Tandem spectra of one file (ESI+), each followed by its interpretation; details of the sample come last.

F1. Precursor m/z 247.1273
42.034 88 C2H4N+
55.055 41 C4H7+
72.082 999 C4H10N+
84.043 280 C4H6NO+
118.084 47
124.087 573
135.053 51
138.089 120
148.090 44
156.102 297 C8H14NO2+ loss of C2H5NO3
165.112 40 C7H17O4+ loss of C3H2N2O
184.096 117 C9H14NO3+ loss of CH5NO2
Likely formula C10H18N2O5 ([M+H]+, ion C10H19N2O5+). Likely class: Carboxylic acids and derivatives. Confidence 0.96.
Chance of each structure for C10H18N2O5 [M+H]+: gamma-glutamylvaline, CC(C)C(NC(=O)CCC(N)C(=O)O)C(=O)O, p=0.46; 2-amino-5-[[(1S)-1-carboxybutyl]amino]-5-oxopentanoic acid, CCCC(NC(=O)CCC(N)C(=O)O)C(=O)O, p=0.08; H-glu-val-oh, CC(C)C(NC(=O)C(N)CCC(=O)O)C(=O)O, p=0.04; something else, p=0.42

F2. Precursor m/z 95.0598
41.039 213 C3H5+ loss of C2H2N2
54.034 33 C3H4N+ loss of C2H3N
55.054 87 C4H7+ loss of CN2
67.029 99 C3H3N2+ loss of C2H4
67.040 90
67.055 79
68.050 487 C4H6N+ loss of HCN
78.035 41 C5H4N+ loss of NH3
95.060 999 C5H7N2+ (precursor)
Likely formula C5H6N2 ([M+H]+, ion C5H7N2+). Confidence 0.97.

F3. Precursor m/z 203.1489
43.018 223
68.050 66
70.065 999 C4H8N+
71.059 340 C3H7N2+
72.080 174 C4H10N+
88.085 114
115.086 88 C5H11N2O+ loss of C3H8N2O
116.069 225 C5H10NO2+ loss of C3H9N3
143.157 59
158.125 84
172.108 216 C7H14N3O2+ loss of CH5N
C8H18N4O2, seen as [M+H]+. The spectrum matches Symmetric dimethylarginine, CN=C(NC)NCCCC(N)C(=O)O (MSI level 2). Alternative with the same formula: N,N-dimethylarginine (CN(C)C(=N)NCCCC(N)C(=O)O). (Organic acids and derivatives > Carboxylic acids and derivatives). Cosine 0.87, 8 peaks.

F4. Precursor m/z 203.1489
70.065 999 C4H8N+
71.060 330 C3H7N2+
88.087 76 C3H10N3+
115.086 60 C5H11N2O+ loss of C3H8N2O
116.070 500 C5H10NO2+ (*CCCC(N)C(=O)O)
133.096 86 C5H13N2O2+ (*NCCCC(N)C(=O)O)
158.130 127 C7H16N3O+ loss of CH3NO
172.106 48 C7H14N3O2+ loss of CH5N
203.151 200 C8H19N4O2+ (precursor)
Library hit: Symmetric dimethylarginine; C8H18N4O2; [M+H]+; CN=C(NC)NCCCC(N)C(=O)O. Class: Organic acids and derivatives > Carboxylic acids and derivatives.

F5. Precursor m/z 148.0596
41.040 136 C3H5+
56.050 315 C3H6N+ loss of C2H4O4
60.079 66
84.044 999 C4H6NO+ loss of CH2O2 + H2O
85.028 65 C4H5O2+ loss of CH5NO2
102.032 44
102.053 140
130.052 65
Level 2: glutamic acid | C5H9NO4 | [M+H]+ | C(=O)(O)CCC(N)C(=O)O. (Organic acids and derivatives > Carboxylic acids and derivatives). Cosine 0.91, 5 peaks.

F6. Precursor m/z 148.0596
41.039 179 C3H5+
56.050 273 C3H6N+ loss of C2H4O4
84.045 999 C4H6NO+ loss of CH2O2 + H2O
85.027 42 C4H5O2+ loss of CH5NO2
92.048 41
Neutral formula C5H9NO4 ([M+H]+); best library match glutamic acid, SMILES NC(CCC(=O)O)C(=O)O. Compound class: Organic acids and derivatives > Carboxylic acids and derivatives. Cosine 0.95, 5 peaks.

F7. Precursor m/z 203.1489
46.066 139 C2H8N+
70.065 999 C4H8N+
71.061 430 C3H7N2+
72.081 76 C4H10N+
88.087 162 C3H10N3+
115.086 93 C5H11N2O+ loss of C3H8N2O
116.070 465 C5H10NO2+ loss of C3H9N3
158.128 85 C7H16N3O+ loss of CH3NO
172.107 53 C7H14N3O2+ loss of CH5N
203.149 64 C8H19N4O2+ (precursor)
Likely formula C8H18N4O2 ([M+H]+, ion C8H19N4O2+). Likely class: Carboxylic acids and derivatives. Confidence 0.98.

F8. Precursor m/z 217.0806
44.049 60 C2H6N+
56.049 702 C3H6N+
58.065 117 C3H8N+
70.066 99 C4H8N+
84.081 105 C5H10N+
95.083 56
98.083 181
102.055 999 C4H8NO2+
114.054 87 C5H8NO2+
130.074 191
142.050 54 C6H8NO3+ loss of C2H5NO2
143.080 154 C6H11N2O2+ loss of C2H2O3
157.095 58
189.085 96 C7H13N2O4+ loss of CO
Likely formula C8H12N2O5 ([M+H]+, ion C8H13N2O5+). Likely class: Carboxylic acids and derivatives. Confidence 0.93.
Chance of each structure: 2-[4-(carboxymethyl)-3-oxopiperazin-1-yl]acetic acid, O=C(O)CN1CCN(CC(=O)O)C(=O)C1 as [M+H]+, p=0.39; Ethylenediaminetriacetic acid, O=C(O)CNCCN(CC(=O)O)CC(=O)O as [M+H-H2O]+, p=0.10; something else, p=0.51

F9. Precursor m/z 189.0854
56.050 999 C3H6N+
58.028 44 C2H4NO+
58.066 51 C3H8N+
74.060 129 C3H8NO+
88.039 44 C3H6NO2+
102.055 870 C4H8NO2+ loss of C3H5NO2
Likely formula C7H12N2O4 ([M+H]+, ion C7H13N2O4+). Likely class: Carboxylic acids and derivatives. Confidence 0.82.
Chance of each structure for C7H12N2O4 [M+H]+: 2-[3-(carboxymethyl)imidazolidin-1-yl]acetic acid, O=C(O)CN1CCN(CC(=O)O)C1, p=0.28; something else, p=0.72

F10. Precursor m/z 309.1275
69.034 154 C4H5O+
84.043 140 C4H6NO+
97.028 338 C5H5O2+
130.050 589 C5H8NO3+
134.057 178
142.051 240 C6H8NO3+
147.076 302 C5H11N2O3+
208.059 999 C10H10NO4+
210.074 167 C10H12NO4+ loss of CH9NO4
225.085 801
226.067 137
238.070 455 C11H12NO5+ loss of H9NO3
256.082 520 C11H14NO6+ loss of 2 H2O + NH3
273.107 384 C11H17N2O6+ loss of 2 H2O
Likely formula C11H20N2O8 ([M+H]+, ion C11H21N2O8+). Likely class: Carboxylic acids and derivatives. Confidence 0.92.
Chance of each structure for C11H20N2O8 [M+H]+: NC(=O)CCC(NCC(=O)C(O)C(O)C(O)CO)C(=O)O, p=0.45; NC(=O)CCC(NC(C=O)C(O)C(O)C(O)CO)C(=O)O (in silico), p=0.03; something else, p=0.52

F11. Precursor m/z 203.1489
46.066 463 C2H8N+
70.065 999 C4H8N+
71.061 246 C3H7N2+
72.081 148 C4H10N+
88.087 197 C3H10N3+
115.085 54 C5H11N2O+ loss of C3H8N2O
116.071 184 C5H10NO2+ loss of C3H9N3
158.128 167 C7H16N3O+ loss of CH3NO
203.148 77 C8H19N4O2+ (precursor)
Likely formula C8H18N4O2 ([M+H]+, ion C8H19N4O2+). Likely class: Carboxylic acids and derivatives. Confidence 0.99.

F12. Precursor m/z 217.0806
44.050 111 C2H6N+
46.065 43 C2H8N+
56.050 248 C3H6N+
70.064 91 C4H8N+
74.060 46 C3H8NO+
86.084 42
88.039 70 C3H6NO2+
102.055 999 C4H8NO2+
143.083 81
157.096 66
171.073 63
189.088 208 C7H13N2O4+ loss of CO
Likely formula C8H12N2O5 ([M+H]+, ion C8H13N2O5+). Likely class: Carboxylic acids and derivatives. Confidence 0.94.
Chance of each structure: 2-[4-(carboxymethyl)-3-oxopiperazin-1-yl]acetic acid, O=C(O)CN1CCN(CC(=O)O)C(=O)C1 as [M+H]+, p=0.39; Ethylenediaminetriacetic acid, O=C(O)CNCCN(CC(=O)O)CC(=O)O as [M+H-H2O]+, p=0.10; something else, p=0.51

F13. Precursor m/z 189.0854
56.050 974 C3H6N+
74.060 78 C3H8NO+
85.077 88 C4H9N2+
88.038 51 C3H6NO2+
90.054 56 C3H8NO2+ loss of C4H5NO2
102.056 999 C4H8NO2+ loss of C3H5NO2
130.081 124
171.074 76
Likely formula C7H12N2O4 ([M+H]+, ion C7H13N2O4+). Likely class: Carboxylic acids and derivatives. Confidence 0.82.

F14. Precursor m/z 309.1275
81.033 252 C5H5O+
84.044 223 C4H6NO+
96.045 150 C5H6NO+
97.029 551 C5H5O2+
130.050 946 C5H8NO3+
142.048 176 C6H8NO3+
144.065 152 C6H10NO3+
147.075 162 C5H11N2O3+
208.060 879 C10H10NO4+
209.091 190 C10H13N2O3+
225.085 999 C10H13N2O4+ loss of CH8O4
238.069 298 C11H12NO5+ loss of H9NO3
256.081 229 C11H14NO6+ loss of 2 H2O + NH3
273.107 710 C11H17N2O6+ loss of 2 H2O
Likely formula C11H20N2O8 ([M+H]+, ion C11H21N2O8+). Likely class: Carboxylic acids and derivatives. Confidence 0.98.
Chance of each structure for C11H20N2O8 [M+H]+: NC(=O)CCC(NCC(=O)C(O)C(O)C(O)CO)C(=O)O, p=0.45; NC(=O)CCC(NC(C=O)C(O)C(O)C(O)CO)C(=O)O (in silico), p=0.03; something else, p=0.52

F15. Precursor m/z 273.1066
81.033 612 C5H5O+
97.028 821 C5H5O2+
102.053 242
108.044 255 C6H6NO+
130.049 999 C5H8NO3+
142.049 300 C6H8NO3+
144.065 240 C6H10NO3+
148.077 329 C9H10NO+
162.056 256 C9H8NO2+
164.071 262 C9H10NO2+
174.053 210
194.079 310
208.060 979 C10H10NO4+ loss of CH7NO2
209.090 186
Ion formula C11H17N2O6+; adduct and structure open. Confidence 0.99.

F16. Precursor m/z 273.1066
45.044 233
57.033 205 C3H5O+
81.032 207 C5H5O+
84.045 542 C4H6NO+
97.029 494 C5H5O2+
103.053 314 C8H7+
130.052 508
134.063 193
142.047 370
148.076 310 C9H10NO+
149.069 413
162.055 408 C9H8NO2+
192.063 376
208.060 999 C10H10NO4+ loss of CH7NO2
Ion formula C11H17N2O6+; adduct and structure open. Another ion of the same compound would help confirm this. Confidence 0.94.

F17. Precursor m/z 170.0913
83.060 89 C4H7N2+ loss of C3H5NO2
95.060 100 C5H7N2+ loss of C2H5NO2
96.069 999
97.077 52 C5H9N2+ loss of C2H3NO2
109.076 285 C6H9N2+ loss of CH3NO2
125.069 55 C6H9N2O+ loss of CH3NO
126.101 110 C6H12N3+ loss of CO2
Putatively 3-methylhistidine (C7H11N3O2, [M+H]+): Cn1cncc1CC(N)C(=O)O The spectrum does not separate it from 1-Methyl-L-histidine (Cn1cnc(CC(N)C(=O)O)c1). Belongs to Organic acids and derivatives > Carboxylic acids and derivatives.

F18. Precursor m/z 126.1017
42.035 235 C2H4N+ loss of C4H8N2
42.043 148
44.051 75
56.049 211 C3H6N+ loss of C3H6N2
68.050 249 C4H6N+ loss of C2H6N2
80.013 132
81.044 66 C4H5N2+ loss of C2H7N
95.060 446 C5H7N2+ loss of CH5N
96.068 999
97.076 578 C5H9N2+ loss of CH3N
109.076 918 C6H9N2+ loss of NH3
126.103 712 C6H12N3+ (precursor)
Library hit: 3-methylhistamine; C6H11N3; [M+H]+; Cn1cncc1CCN. Belongs to Organoheterocyclic compounds / Azoles. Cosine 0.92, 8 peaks.

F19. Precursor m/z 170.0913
83.061 62 C4H7N2+ loss of C3H5NO2
95.061 117 C5H7N2+ loss of C2H5NO2
96.068 999
97.076 168 C5H9N2+ loss of C2H3NO2
109.076 398 C6H9N2+ loss of CH3NO2
125.071 54 C6H9N2O+ loss of CH3NO
126.103 96 C6H12N3+ loss of CO2
170.091 93 C7H12N3O2+ (precursor)
C7H11N3O2, seen as [M+H]+. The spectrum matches 3-methylhistidine, Cn1cncc1CC(N)C(=O)O (MSI level 2). Ambiguous: 1-Methyl-L-histidine (Cn1cnc(CC(N)C(=O)O)c1) fits too. (Organic acids and derivatives > Carboxylic acids and derivatives).

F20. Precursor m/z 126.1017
42.035 83
68.050 176 C4H6N+ loss of C2H6N2
85.047 115
95.059 439 C5H7N2+ loss of CH5N
96.067 841
97.076 300 C5H9N2+ loss of CH3N
109.076 999 C6H9N2+ loss of NH3
126.103 437 C6H12N3+ (precursor)
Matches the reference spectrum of 3-methylhistamine. Formula C6H11N3, ion [M+H]+, structure Cn1cncc1CCN. (Azoles). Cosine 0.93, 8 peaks.

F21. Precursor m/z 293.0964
74.061 40 C3H8NO+
86.060 110 C4H8NO+
88.039 111 C3H6NO2+
114.055 144 C5H8NO2+
132.065 999 C5H10NO3+
160.060 843 C6H10NO4+ (*CCN(CC(=O)O)CC(=O)O)
C10H16N2O8, seen as [M+H]+. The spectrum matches EDTA, O=C(O)CN(CCN(CC(=O)O)CC(=O)O)CC(=O)O (MSI level 2). Compound class: Carboxylic acids and derivatives.

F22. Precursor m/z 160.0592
42.034 492 C2H4N+
44.049 41 C2H6N+
45.034 225 C2H5O+
56.050 999 C3H6N+
58.029 144 C2H4NO+
59.013 45 C2H3O2+
60.045 437 C2H6NO+
74.060 269 C3H8NO+ loss of C3H2O3
86.060 965 C4H8NO+ loss of C2H2O3
88.039 175 C3H6NO2+ loss of C3H4O2
102.056 46 C4H8NO2+ loss of C2H2O2
114.054 164 C5H8NO2+ loss of CH2O2
132.065 236 C5H10NO3+ loss of CO
Ion formula C6H10NO4+; adduct and structure open. Likely class: Carboxylic acids and derivatives. Confidence 0.99.

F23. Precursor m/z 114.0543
41.038 66 C3H5+ loss of C2H3NO2
43.020 90
44.050 89 C2H6N+ loss of C3H2O2
56.050 999 C3H6N+ loss of C2H2O2
58.029 285 C2H4NO+ loss of C3H4O
59.014 77 C2H3O2+ loss of C3H5N
68.050 40 C4H6N+ loss of CH2O2
69.056 51
86.060 154 C4H8NO+ loss of CO
114.054 118 C5H8NO2+ (precursor)
Ion formula C5H8NO2+; adduct and structure open. Confidence 0.91.

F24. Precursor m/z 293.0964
74.060 56 C3H8NO+
86.060 85 C4H8NO+
88.040 123 C3H6NO2+
102.055 57 C4H8NO2+
114.055 117 C5H8NO2+
132.065 999 C5H10NO3+
160.060 889 C6H10NO4+ (*CCN(CC(=O)O)CC(=O)O)
Putatively EDTA (C10H16N2O8, [M+H]+): O=C(O)CN(CCN(CC(=O)O)CC(=O)O)CC(=O)O. Class: Organic acids and derivatives / Carboxylic acids and derivatives.

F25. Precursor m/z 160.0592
42.034 795 C2H4N+
44.051 58 C2H6N+
45.034 176 C2H5O+
56.050 842 C3H6N+
58.029 103 C2H4NO+
60.045 696 C2H6NO+
70.065 80 C4H8N+ loss of C2H2O4
74.061 593 C3H8NO+ loss of C3H2O3
86.060 999 C4H8NO+ loss of C2H2O3
88.039 289 C3H6NO2+ loss of C3H4O2
101.048 85
102.054 130 C4H8NO2+ loss of C2H2O2
114.055 309 C5H8NO2+ loss of CH2O2
132.066 208 C5H10NO3+ loss of CO
Ion formula C6H10NO4+; adduct and structure open. Likely class: Carboxylic acids and derivatives. Confidence 0.99. Possibly an in-source product of F24.

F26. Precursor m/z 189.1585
56.049 102 C3H6N+
57.069 76 C4H9+
60.082 390 C3H10N+ protonated trimethylamine
67.053 41 C5H7+
74.060 95
84.081 999 C5H10N+
86.097 51
102.055 150
130.085 151 C6H12NO2+ loss of C3H9N
189.160 77 C9H21N2O2+ (precursor)
Nepsilon,nepsilon,nepsilon-trimethyllysine, C9H20N2O2, [M+H]+, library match (level 2). SMILES C[N+](C)(C)CCCCC(N)C(=O)[O-]. (Organic acids and derivatives / Carboxylic acids and derivatives). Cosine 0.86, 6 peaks.

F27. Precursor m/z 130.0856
41.040 113 C3H5+ loss of C3H7NO2
56.050 151 C3H6N+ loss of C3H6O2
57.070 59 C4H9+ loss of C2H3NO2
84.044 76 C4H6NO+ loss of C2H6O
84.081 999 C5H10N+ loss of CH2O2
130.086 44 C6H12NO2+ (precursor)
Likely formula C6H11NO2 ([M+H]+, ion C6H12NO2+). Likely class: Carboxylic acids and derivatives. Confidence 0.95.
Chance of each structure for C6H11NO2 [M+H]+: Pipecolic acid, O=C(O)C1CCCCN1, p=0.36; cycloleucine, NC1(C(=O)O)CCCC1, p=0.04; N-Methyl-L-proline, CN1CCCC1C(=O)O, p=0.04; something else, p=0.56

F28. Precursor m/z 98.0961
42.034 396 C2H4N+ loss of C4H8
55.054 252 C4H7+ loss of C2H5N
68.049 131 C4H6N+ loss of C2H6
70.065 999 C4H8N+ loss of C2H4
98.096 723 C6H12N+ (precursor)
Ion formula C6H12N+; adduct and structure open. Confidence 1.00.
Chance of each structure: 1-methylpiperidin-3-ol, CN1CCCC(O)C1 as [M+H-H2O]+, p=0.10; 1-methyl-1-azoniabicyclo[3.1.0]hexane, C[N+]12CCCC1C2 as [M]+, p=0.05; 1-ethyl-3,4-dihydro-2H-pyrrol-1-ium, CC[N+]1=CCCC1 as [M]+, p=0.03; something else, p=0.82

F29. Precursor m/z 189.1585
60.081 205 C3H10N+ protonated trimethylamine
84.081 999 C5H10N+
130.086 212 C6H12NO2+ loss of C3H9N
[M+H]+, C9H20N2O2, C[N+](C)(C)CCCCC(N)C(=O)[O-], Nepsilon,nepsilon,nepsilon-trimethyllysine [level 2]. (Carboxylic acids and derivatives).

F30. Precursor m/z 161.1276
56.050 64 C3H6N+
67.055 89 C5H7+ loss of C2H10N2O2
84.081 999 C5H10N+ loss of C2H7NO2
85.064 119 C5H9O+ loss of C2H8N2O
98.097 114 C6H12N+ loss of CH5NO2
Neutral formula C7H16N2O2 ([M+H]+); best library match N-Methyllysine, SMILES CNCCCCC(N)C(=O)O. Belongs to Carboxylic acids and derivatives.

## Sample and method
Organism or sample type: Homo sapiens
MS platform: 6545 Q-TOF LC/MS
Title: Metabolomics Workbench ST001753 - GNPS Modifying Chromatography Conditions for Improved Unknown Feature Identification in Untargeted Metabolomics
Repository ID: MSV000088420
